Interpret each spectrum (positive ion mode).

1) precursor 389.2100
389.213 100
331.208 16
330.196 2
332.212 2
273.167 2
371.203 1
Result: Unknown. Eluted at 9.4 min.

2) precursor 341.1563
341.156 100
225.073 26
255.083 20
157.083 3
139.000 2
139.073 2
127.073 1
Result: Likely formula C15H26O7 ([M+Na]+, ion C15H26NaO7+). Estimated probability 1.00. Eluted at 9.2 min.
Possible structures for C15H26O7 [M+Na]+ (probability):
- CCC(CO)(CO)COC(=O)C=CC(=O)OCC(C)(C)CO (in silico) (11%)
- other (89%)
Fragment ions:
- 341.156 precursor
- 255.083 C10H16NaO6+ (loss of C5H10O)
- 225.073 C9H14NaO5+
- 157.083 C6H14NaO3+
- 139.073 C6H12NaO2+
- 139.000 C4H4NaO4+

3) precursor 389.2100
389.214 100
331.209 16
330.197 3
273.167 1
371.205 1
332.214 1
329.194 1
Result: No confident match or formula. Eluted at 9.4 min.

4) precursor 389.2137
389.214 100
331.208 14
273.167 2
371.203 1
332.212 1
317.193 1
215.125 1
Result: Likely formula C17H34O8 ([M+Na]+, ion C17H34NaO8+). Estimated probability 0.99. Eluted at 9.1 min.
Possible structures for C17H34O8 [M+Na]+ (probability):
- CC(O)COC(C)COC(C)COC(C)COC(C)COCC(=O)O (in silico) (9%)
- CC(CO)OCC(C)OCC(C)OCC(C)OCC(C)OCC(=O)O (in silico) (7%)
- other (84%)
Fragment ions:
- 389.214 precursor
- 371.203 C17H32NaO7+ (loss of H2O)
- 331.208 C15H32NaO6+ (loss of C2H2O2)
- 317.193 C14H30NaO6+ (loss of C3H4O2)
- 273.167 C12H26NaO5+

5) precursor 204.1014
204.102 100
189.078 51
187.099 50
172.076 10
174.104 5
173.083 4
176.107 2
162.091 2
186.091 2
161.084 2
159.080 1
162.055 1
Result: Composition C12H14NO2+; not identified further. Estimated probability 0.99. Eluted at 9.5 min.
Fragment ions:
- 204.102 precursor
- 189.078 C11H11NO2+•
- 187.099 C12H13NO+•
- 176.107 C11H14NO+ (loss of CO)
- 172.076 C11H10NO+ (loss of CH4O)
- 162.091 C10H12NO+ (loss of C2H2O)

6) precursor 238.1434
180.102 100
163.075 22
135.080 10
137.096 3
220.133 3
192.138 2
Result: Composition C13H20NO3+; not identified further. Estimated probability 0.99. Eluted at 9.3 min.
Fragment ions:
- 180.102 C10H14NO2+ (loss of C3H6O)
- 163.075 C10H11O2+ (loss of C3H9NO)
- 135.080 C9H11O+

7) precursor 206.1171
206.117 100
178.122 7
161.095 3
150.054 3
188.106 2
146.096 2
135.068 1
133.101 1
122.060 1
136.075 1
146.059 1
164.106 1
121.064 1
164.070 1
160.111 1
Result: Composition C12H16NO2+; not identified further. Estimated probability 0.98. Eluted at 9.2 min.
Fragment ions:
- 206.117 precursor
- 188.106 C12H14NO+ (loss of H2O)
- 178.122 C11H16NO+ (loss of CO)
- 164.106 C10H14NO+ (loss of C2H2O)
- 164.070 C9H10NO2+ (loss of C3H6)
- 161.095 C11H13O+ (loss of CH3NO)
- 160.111 C11H14N+ (loss of CH2O2)
- 150.054 C8H8NO2+ (loss of C4H8)
- 146.096 C10H12N+ (loss of C2H4O2)
- 146.059 C9H8NO+ (loss of C3H8O)
- 136.075 C8H10NO+ (loss of C4H6O)
- 135.068 C8H9NO+•
- 133.101 C10H13+ (loss of C2H3NO2)
- 122.060 C7H8NO+ (loss of C5H8O)
- 121.064 C8H9O+ (loss of C4H7NO)

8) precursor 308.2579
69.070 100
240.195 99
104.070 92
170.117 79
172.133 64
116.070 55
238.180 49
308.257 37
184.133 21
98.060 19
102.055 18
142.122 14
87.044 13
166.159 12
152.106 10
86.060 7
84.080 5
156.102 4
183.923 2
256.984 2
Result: Composition C19H34NO2+; not identified further. Estimated probability 1.00. Eluted at 9.0 min.
Fragment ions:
- 308.257 precursor
- 240.195 C14H26NO2+ (loss of C5H8)
- 238.180 C14H24NO2+ (loss of C5H10)
- 184.133 C10H18NO2+
- 172.133 C9H18NO2+
- 170.117 C9H16NO2+
- 166.159 C11H20N+
- 152.106 C9H14NO+
- 142.122 C8H16NO+
- 116.070 C5H10NO2+
- 104.070 C4H10NO2+
- 102.055 C4H8NO2+
- 98.060 C5H8NO+
- 87.044 C4H7O2+
- 86.060 C4H8NO+
- 84.080 C5H10N+
- 69.070 C5H9+

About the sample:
Source given for the study: environmental samples
Mass spectrometer: Q Exactive
Preparation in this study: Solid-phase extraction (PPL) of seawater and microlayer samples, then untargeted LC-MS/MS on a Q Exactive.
Extract: solid-phase extraction (PPL)
Material: filter
Setting: seaspray mesocosm
Title: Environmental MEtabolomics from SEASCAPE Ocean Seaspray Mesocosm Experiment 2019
